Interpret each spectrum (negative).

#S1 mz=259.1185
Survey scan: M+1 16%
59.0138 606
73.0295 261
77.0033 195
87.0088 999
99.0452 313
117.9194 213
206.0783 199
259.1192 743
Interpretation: Composition C12H19O6-; not identified further. Eluted at 27.6 min. CE 30.
Assigned peaks: 259.1192 C12H19O6- precursor; 99.0452 C5H7O2-; 87.0088 C3H3O3-; 73.0295 C3H5O2-; 59.0138 C2H3O2-

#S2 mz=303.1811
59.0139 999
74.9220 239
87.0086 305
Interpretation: Composition C15H27O6-; not identified further. Eluted at 27.7 min. CE 30.
Assigned peaks: 87.0086 C3H3O3-; 59.0139 C2H3O2-

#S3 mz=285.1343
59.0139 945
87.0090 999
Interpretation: Composition C14H21O6-; not identified further. Eluted at 27.7 min. CE 30.
Assigned peaks: 87.0090 C3H3O3-; 59.0139 C2H3O2-

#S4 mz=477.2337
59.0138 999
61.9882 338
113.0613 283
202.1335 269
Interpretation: Composition C22H37O11-; not identified further. Eluted at 27.7 min. CE 30.
Assigned peaks: 113.0613 C6H9O2-; 59.0138 C2H3O2-

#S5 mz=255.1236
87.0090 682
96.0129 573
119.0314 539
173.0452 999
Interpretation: Composition C13H19O5-; not identified further. Eluted at 27.7 min. CE 30.
Assigned peaks: 173.0452 C7H9O5-; 87.0090 C3H3O3-

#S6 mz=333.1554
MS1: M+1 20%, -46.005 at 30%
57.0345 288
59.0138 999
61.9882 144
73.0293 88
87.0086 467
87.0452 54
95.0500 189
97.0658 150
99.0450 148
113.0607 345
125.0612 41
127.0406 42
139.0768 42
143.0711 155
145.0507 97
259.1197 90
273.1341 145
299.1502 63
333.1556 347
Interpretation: Composition C15H25O8-; not identified further. Eluted at 27.7 min. CE 30.
Assigned peaks: 333.1556 C15H25O8- precursor; 273.1341 C13H21O6-; 145.0507 C6H9O4-; 143.0711 C7H11O3-; 139.0768 C8H11O2-; 127.0406 C6H7O3-; 125.0612 C7H9O2-; 113.0607 C6H9O2-; 99.0450 C5H7O2-; 97.0658 C6H9O-; 95.0500 C6H7O-; 87.0452 C4H7O2-; 87.0086 C3H3O3-; 73.0293 C3H5O2-; 59.0138 C2H3O2-; 57.0345 C3H5O-

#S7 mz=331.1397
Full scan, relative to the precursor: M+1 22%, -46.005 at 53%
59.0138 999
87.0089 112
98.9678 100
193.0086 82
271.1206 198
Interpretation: Composition C15H23O8-; not identified further. Eluted at 27.7 min. CE 30.
Assigned peaks: 87.0089 C3H3O3-; 59.0138 C2H3O2-

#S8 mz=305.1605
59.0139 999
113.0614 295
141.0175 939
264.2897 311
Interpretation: Composition C14H25O7-; not identified further. This ion alone may not settle the call. Eluted at 27.7 min. CE 30.
Assigned peaks: 113.0614 C6H9O2-; 59.0139 C2H3O2-

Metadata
Organism or sample type: Caenorhabditis elegans
Mass spectrometer: Thermo Orbitrap ID-X Tribrid
Preparation in this study: ~5,000 day 1 adult worms, Folch extraction with LipidSplash standards; reversed phase C18 UHPLC (Accucore), Orbitrap ID-X, positive and negative ESI, data-dependent MS2.
Method: negative mode lipidomics, C18
Material: whole worms (day 1 adults)
Time: day 1 adult
Medium: NGM plates with OP50, 51 mM NaCl
Genotype: wild type
Title: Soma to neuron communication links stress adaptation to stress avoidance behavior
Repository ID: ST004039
